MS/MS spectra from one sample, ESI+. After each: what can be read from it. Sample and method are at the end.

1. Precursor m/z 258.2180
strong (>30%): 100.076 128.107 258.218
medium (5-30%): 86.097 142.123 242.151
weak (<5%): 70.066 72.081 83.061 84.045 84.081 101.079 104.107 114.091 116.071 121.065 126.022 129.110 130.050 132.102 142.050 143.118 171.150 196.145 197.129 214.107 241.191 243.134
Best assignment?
Ion C13H28N3O2+, likely [M+H]+ of C13H27N3O2; structure open. (p = 0.87). tR 0.5 min.
Peaks: 70.066 = C4H8N+; 84.081 = C5H10N+; 86.097 = C5H12N+; 100.076 = C5H10NO+; 104.107 = C5H14NO+; 114.091 = C6H12NO+; 128.107 = C7H14NO+; 142.123 = C8H16NO+; 241.191 = C13H25N2O2+ (NH3 lost); 258.218 = precursor
Candidates for C13H27N3O2 [M+H]+, with the chance of each: CCCC(=O)NCCCCNCCCNC(C)=O (in silico) 0.12; CCCC(=O)NCCCNCCCCNC(C)=O (in silico) 0.05; none of these 0.83

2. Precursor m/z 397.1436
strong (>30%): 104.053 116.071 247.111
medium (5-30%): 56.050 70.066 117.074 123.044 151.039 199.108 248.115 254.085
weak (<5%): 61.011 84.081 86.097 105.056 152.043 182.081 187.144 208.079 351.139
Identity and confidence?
Ion C18H25N2O6S+, likely [M+H]+ of C18H24N2O6S; structure open. (p = 0.98). tR 2.0 min.
Peaks: 56.050 = C3H6N+; 70.066 = C4H8N+; 104.053 = C4H10NS+; 116.071 = C5H10NO2+; 123.044 = C7H7O2+; 151.039 = C8H7O3+; 182.081 = C9H12NO3+; 199.108 = C9H15N2O3+; 247.111 = C10H19N2O3S+; 254.085 = C12H16NO3S+

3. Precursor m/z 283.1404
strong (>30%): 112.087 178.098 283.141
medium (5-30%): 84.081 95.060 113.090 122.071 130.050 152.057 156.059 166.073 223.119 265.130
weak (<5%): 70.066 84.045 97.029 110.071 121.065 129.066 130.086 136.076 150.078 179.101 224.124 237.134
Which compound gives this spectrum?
Ion C12H19N4O4+, likely [M+H]+ of C12H18N4O4; structure open. (p = 0.97). tR 0.3 min.
Peaks: 84.081 = C5H10N+; 95.060 = C5H7N2+; 112.087 = C5H10N3+; 122.071 = C6H8N3+; 130.050 = C5H8NO3+; 178.098 = C9H12N3O+; 223.119 = C10H15N4O2+ (C2H4O2 lost); 265.130 = C12H17N4O3+ (H2O lost); 283.141 = precursor
Candidates for C12H18N4O4 [M+H]+, with the chance of each: CC(=O)NC(CCC(=O)NCCc1cnc[nH]1)C(=O)O 0.49; CC(=O)NC(CCC(=O)O)C(=O)NCCc1cnc[nH]1 (in silico) 0.03; none of these 0.48

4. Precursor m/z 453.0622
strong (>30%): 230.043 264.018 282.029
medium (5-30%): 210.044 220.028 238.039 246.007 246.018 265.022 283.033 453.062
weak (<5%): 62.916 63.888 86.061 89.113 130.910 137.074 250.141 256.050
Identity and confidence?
Unassigned. tR 1.8 min.

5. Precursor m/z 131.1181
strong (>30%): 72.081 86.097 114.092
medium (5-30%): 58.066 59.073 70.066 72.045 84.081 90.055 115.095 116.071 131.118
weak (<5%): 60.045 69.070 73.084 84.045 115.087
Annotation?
The ion is C6H15N2O+. (p = 1.00). tR 0.3 min.
Peaks: 58.066 = C3H8N+ (C3H7NO lost); 70.066 = C4H8N+ (C2H7NO lost); 72.045 = C3H6NO+ (C3H9N lost); 72.081 = C4H10N+ (C2H5NO lost); 84.081 = C5H10N+ (CH5NO lost); 86.097 = C5H12N+ (CH3NO lost); 114.092 = C6H12NO+ (NH3 lost); 131.118 = precursor

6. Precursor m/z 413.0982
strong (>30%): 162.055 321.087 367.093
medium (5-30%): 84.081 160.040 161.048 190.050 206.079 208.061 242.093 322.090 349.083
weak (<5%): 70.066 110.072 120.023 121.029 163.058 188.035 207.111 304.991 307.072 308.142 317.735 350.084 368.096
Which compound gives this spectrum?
Tentative composition C20H17N2O8+. (p = 0.65). tR 1.9 min.
Peaks: 160.040 = C9H6NO2+; 162.055 = C9H8NO2+; 190.050 = C10H8NO3+; 208.061 = C10H10NO4+; 321.087 = C18H13N2O4+ (C2H4O4 lost); 349.083 = C19H13N2O5+ (CH2O2 + H2O lost); 367.093 = C19H15N2O6+ (CH2O2 lost)

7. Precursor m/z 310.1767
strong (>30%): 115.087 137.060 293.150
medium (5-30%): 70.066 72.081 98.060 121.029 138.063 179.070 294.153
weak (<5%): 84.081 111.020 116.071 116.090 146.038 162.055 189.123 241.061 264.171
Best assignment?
Ion C15H24N3O4+, likely [M+H]+ of C15H23N3O4; structure open. (p = 0.80). tR 2.1 min.
Peaks: 70.066 = C4H8N+; 72.081 = C4H10N+; 98.060 = C5H8NO+; 115.087 = C5H11N2O+; 121.029 = C7H5O2+; 137.060 = C8H9O2+; 179.070 = C10H11O3+; 293.150 = C15H21N2O4+ (NH3 lost)
Candidates for C15H23N3O4 [M+H]+, with the chance of each: COc1cc(CCC(=O)NCCCCNC(N)=O)ccc1O (in silico) 0.12; none of these 0.88

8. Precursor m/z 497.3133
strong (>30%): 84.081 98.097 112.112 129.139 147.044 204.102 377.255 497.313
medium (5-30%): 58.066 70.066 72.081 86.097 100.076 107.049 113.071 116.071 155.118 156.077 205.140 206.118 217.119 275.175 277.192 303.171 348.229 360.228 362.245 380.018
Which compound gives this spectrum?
Ion C28H41N4O4+, likely [M+H]+ of C28H40N4O4; structure open. (p = 0.91). tR 2.1 min.
Peaks: 58.066 = C3H8N+; 70.066 = C4H8N+; 72.081 = C4H10N+; 84.081 = C5H10N+; 86.097 = C5H12N+; 98.097 = C6H12N+; 100.076 = C5H10NO+; 107.049 = C7H7O+; 112.112 = C7H14N+; 113.071 = C5H9N2O+; 116.071 = C5H10NO2+; 129.139 = C7H17N2+; 147.044 = C9H7O2+; 155.118 = C8H15N2O+; 156.077 = C6H10N3O2+; 204.102 = C12H14NO2+; 206.118 = C12H16NO2+; 217.119 = C9H17N2O4+; 275.175 = C16H23N2O2+; 277.192 = C16H25N2O2+; 303.171 = C17H23N2O3+; 348.229 = C19H30N3O3+; 360.228 = C20H30N3O3+; 362.245 = C20H32N3O3+; 377.255 = C20H33N4O3+; 497.313 = precursor
Candidates for C28H40N4O4 [M+H]+, with the chance of each: O=C1CC(c2ccc(O)cc2)NCCCNCCCCN(C(=O)CCc2ccc(O)cc2)CCCN1 (in silico) 0.20; none of these 0.80

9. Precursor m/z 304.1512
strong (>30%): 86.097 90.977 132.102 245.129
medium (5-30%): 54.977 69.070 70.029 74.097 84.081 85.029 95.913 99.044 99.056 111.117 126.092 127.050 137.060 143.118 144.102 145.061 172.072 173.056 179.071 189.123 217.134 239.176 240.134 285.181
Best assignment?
Ion C12H22N3O6+, likely [M+H]+ of C12H21N3O6; structure open. (p = 0.94). tR 0.8 min.
Peaks: 69.070 = C5H9+; 70.029 = C3H4NO+; 74.097 = C4H12N+; 84.081 = C5H10N+; 85.029 = C4H5O2+; 86.097 = C5H12N+; 99.044 = C5H7O2+; 99.056 = C4H7N2O+; 111.117 = C8H15+; 126.092 = C7H12NO+; 127.050 = C5H7N2O2+; 132.102 = C6H14NO2+; 137.060 = C8H9O2+; 143.118 = C7H15N2O+; 144.102 = C7H14NO2+; 145.061 = C5H9N2O3+; 172.072 = C6H10N3O3+; 173.056 = C6H9N2O4+; 179.071 = C10H11O3+; 189.123 = C8H17N2O3+; 240.134 = C11H18N3O3+ (CH2O2 + H2O lost)
Candidates for C12H21N3O6 [M+H]+, with the chance of each: Asp-Gly-Leu, CC(C)CC(NC(=O)CNC(=O)C(N)CC(=O)O)C(=O)O 0.14; Asp-Gly-Ile, CCC(C)C(NC(=O)CNC(=O)C(N)CC(=O)O)C(=O)O 0.08; none of these 0.78

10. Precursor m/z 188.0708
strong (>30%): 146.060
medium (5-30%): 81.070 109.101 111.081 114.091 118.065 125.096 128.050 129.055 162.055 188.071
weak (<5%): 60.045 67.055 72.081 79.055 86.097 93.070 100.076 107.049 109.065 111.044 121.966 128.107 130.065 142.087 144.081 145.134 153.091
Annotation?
The ion is C11H10NO2+. (p = 0.97). tR 0.8 min.
Peaks: 118.065 = C8H8N+ (C3H2O2 lost); 128.050 = C9H6N+ (C2H4O2 lost); 144.081 = C10H10N+ (CO2 lost); 146.060 = C9H8NO+ (C2H2O lost); 162.055 = C9H8NO2+ (C2H2 lost); 188.071 = precursor

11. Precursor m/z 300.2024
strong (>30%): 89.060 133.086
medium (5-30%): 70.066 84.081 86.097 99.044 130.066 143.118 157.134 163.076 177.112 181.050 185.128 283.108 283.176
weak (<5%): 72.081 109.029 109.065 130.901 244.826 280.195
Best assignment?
The ion is C12H30NO7+. (p = 1.00). tR 2.1 min.
Peaks: 89.060 = C4H9O2+; 99.044 = C5H7O2+; 109.029 = C6H5O2+; 109.065 = C7H9O+; 133.086 = C6H13O3+; 163.076 = C10H11O2+; 283.176 = C12H27O7+ (NH3 lost)

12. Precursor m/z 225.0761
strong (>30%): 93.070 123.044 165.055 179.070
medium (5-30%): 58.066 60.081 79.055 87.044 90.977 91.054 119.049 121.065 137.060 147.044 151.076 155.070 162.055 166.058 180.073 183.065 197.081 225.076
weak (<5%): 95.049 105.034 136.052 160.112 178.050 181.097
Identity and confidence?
Ion C11H13O5+, likely [M+H]+ of C11H12O5; structure open. (p = 0.78). tR 0.7 min.
Peaks: 79.055 = C6H7+; 87.044 = C4H7O2+; 91.054 = C7H7+; 93.070 = C7H9+; 95.049 = C6H7O+; 119.049 = C8H7O+; 121.065 = C8H9O+; 123.044 = C7H7O2+; 137.060 = C8H9O2+ (C3H4O3 lost); 147.044 = C9H7O2+ (C2H6O3 lost); 151.076 = C9H11O2+ (C2H2O3 lost); 155.070 = C8H11O3+ (C3H2O2 lost); 165.055 = C9H9O3+ (C2H4O2 lost); 179.070 = C10H11O3+ (CH2O2 lost); 183.065 = C9H11O4+ (C2H2O lost); 197.081 = C10H13O4+ (CO lost); 225.076 = precursor

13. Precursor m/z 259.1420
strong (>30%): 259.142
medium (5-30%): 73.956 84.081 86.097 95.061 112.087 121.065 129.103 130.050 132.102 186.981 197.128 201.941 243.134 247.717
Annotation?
Ion C13H20N2NaO2+, likely [M+Na]+ of C13H20N2O2; structure open. This ion alone may not settle the call. (p = 0.90). tR 0.7 min.
Peaks: 84.081 = C5H10N+; 86.097 = C5H12N+; 95.061 = C5H7N2+; 121.065 = C8H9O+; 129.103 = C6H13N2O+; 130.050 = C6H7N2Na+•; 132.102 = C6H14NO2+; 197.128 = C10H17N2O2+ (C3H3Na lost); 259.142 = precursor

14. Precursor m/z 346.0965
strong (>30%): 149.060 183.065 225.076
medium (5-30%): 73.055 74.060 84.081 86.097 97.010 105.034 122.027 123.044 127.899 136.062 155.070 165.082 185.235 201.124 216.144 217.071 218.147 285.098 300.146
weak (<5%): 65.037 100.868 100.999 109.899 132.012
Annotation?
Ion C14H20NO7S+, likely [M+H]+ of C14H19NO7S; structure open. (p = 0.95). tR 0.7 min.
Peaks: 74.060 = C3H8NO+; 84.081 = C5H10N+; 86.097 = C5H12N+; 105.034 = C7H5O+; 122.027 = C3H8NO2S+; 123.044 = C7H7O2+; 132.012 = C4H6NO2S+; 149.060 = C9H9O2+; 155.070 = C8H11O3+; 183.065 = C9H11O4+; 217.071 = C9H13O6+; 225.076 = C11H13O5+; 285.098 = C13H17O7+ (CH3NS lost)
Candidates for C14H19NO7S [M+H]+, with the chance of each: COc1cc(C(CC(=O)O)SCC(N)C(=O)O)cc(OC)c1O (in silico) 0.19; none of these 0.81

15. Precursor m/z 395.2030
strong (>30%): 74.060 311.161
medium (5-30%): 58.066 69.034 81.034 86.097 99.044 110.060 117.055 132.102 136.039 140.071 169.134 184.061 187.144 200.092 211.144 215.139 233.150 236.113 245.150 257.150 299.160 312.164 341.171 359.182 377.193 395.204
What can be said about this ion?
Ion C16H31N2O9+, likely [M+H]+ of C16H30N2O9; structure open. (p = 0.85). tR 0.6 min.
Peaks: 58.066 = C3H8N+; 69.034 = C4H5O+; 74.060 = C3H8NO+; 81.034 = C5H5O+; 86.097 = C5H12N+; 99.044 = C5H7O2+; 110.060 = C6H8NO+; 117.055 = C5H9O3+; 132.102 = C6H14NO2+; 136.039 = C7H6NO2+; 140.071 = C7H10NO2+; 169.134 = C9H17N2O+; 184.061 = C8H10NO4+; 187.144 = C9H19N2O2+; 200.092 = C9H14NO4+; 211.144 = C11H19N2O2+; 215.139 = C10H19N2O3+; 233.150 = C10H21N2O4+; 236.113 = C9H18NO6+; 245.150 = C11H21N2O4+; 257.150 = C12H21N2O4+; 299.160 = C14H23N2O5+ (C2H8O4 lost); 311.161 = C15H23N2O5+ (CH8O4 lost); 341.171 = C16H25N2O6+ (3 H2O lost); 359.182 = C16H27N2O7+ (2 H2O lost); 377.193 = C16H29N2O8+ (H2O lost); 395.204 = precursor

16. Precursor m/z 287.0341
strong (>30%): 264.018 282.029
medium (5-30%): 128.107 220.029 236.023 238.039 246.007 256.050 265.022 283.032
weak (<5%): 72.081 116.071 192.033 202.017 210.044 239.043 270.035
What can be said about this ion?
No confident match or formula. tR 1.8 min.

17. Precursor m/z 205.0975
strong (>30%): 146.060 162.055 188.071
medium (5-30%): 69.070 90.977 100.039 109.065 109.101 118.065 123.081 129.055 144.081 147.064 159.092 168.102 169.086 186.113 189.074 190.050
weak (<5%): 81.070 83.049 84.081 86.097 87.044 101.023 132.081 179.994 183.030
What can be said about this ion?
The ion is C11H13N2O2+. (p = 1.00). tR 0.8 min.
Peaks: 69.070 = C5H9+; 81.070 = C6H9+; 84.081 = C5H10N+; 87.044 = C4H7O2+; 100.039 = C4H6NO2+; 109.065 = C7H9O+ (C4H4N2O lost); 109.101 = C8H13+ (C3N2O2 lost); 118.065 = C8H8N+ (C3H5NO2 lost); 123.081 = C8H11O+ (C3H2N2O lost); 132.081 = C9H10N+ (C2H3NO2 lost); 144.081 = C10H10N+ (CH3NO2 lost); 146.060 = C9H8NO+ (C2H5NO lost); 159.092 = C10H11N2+ (CH2O2 lost); 162.055 = C9H8NO2+ (C2H5N lost); 188.071 = C11H10NO2+ (NH3 lost)

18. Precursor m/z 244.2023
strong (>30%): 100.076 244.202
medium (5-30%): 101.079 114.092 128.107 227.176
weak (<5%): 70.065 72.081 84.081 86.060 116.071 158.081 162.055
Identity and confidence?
Ion C12H26N3O2+, likely [M+H]+ of C12H25N3O2; structure open. (p = 0.97). tR 0.4 min.
Peaks: 72.081 = C4H10N+; 100.076 = C5H10NO+; 114.092 = C6H12NO+; 128.107 = C7H14NO+; 227.176 = C12H23N2O2+ (NH3 lost); 244.202 = precursor
Candidates for C12H25N3O2 [M+H]+, with the chance of each: CCC(=O)NCCCCNCCCNC(C)=O (in silico) 0.17; CCC(=O)NCCCNCCCCNC(C)=O (in silico) 0.04; none of these 0.79

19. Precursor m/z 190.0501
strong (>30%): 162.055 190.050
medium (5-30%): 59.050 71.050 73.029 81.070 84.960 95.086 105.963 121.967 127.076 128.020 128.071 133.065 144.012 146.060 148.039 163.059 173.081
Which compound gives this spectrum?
Ion C10H8NO3+, likely [M+H]+ of C10H7NO3; structure open. (p = 0.91). tR 1.3 min.
Peaks: 146.060 = C9H8NO+ (CO2 lost); 148.039 = C8H6NO2+ (C2H2O lost); 162.055 = C9H8NO2+ (CO lost); 190.050 = precursor
Candidates for C10H7NO3 [M+H]+, with the chance of each: Kynurenic acid, O=C(O)c1cc(=O)c2ccccc2[nH]1 0.11; 8-hydroxy-2-quinolinecarboxylic acid, O=C(O)c1ccc2cccc(O)c2n1 0.05; none of these 0.84

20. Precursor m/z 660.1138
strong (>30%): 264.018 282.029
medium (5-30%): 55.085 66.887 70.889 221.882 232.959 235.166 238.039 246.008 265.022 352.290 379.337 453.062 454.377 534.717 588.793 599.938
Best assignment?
No confident match or formula. tR 1.8 min.

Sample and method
Species: Mus musculus
Instrument: Q Exactive
Run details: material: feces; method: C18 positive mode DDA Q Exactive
Title: Maternal Infant Mouse Antibiotics
Repository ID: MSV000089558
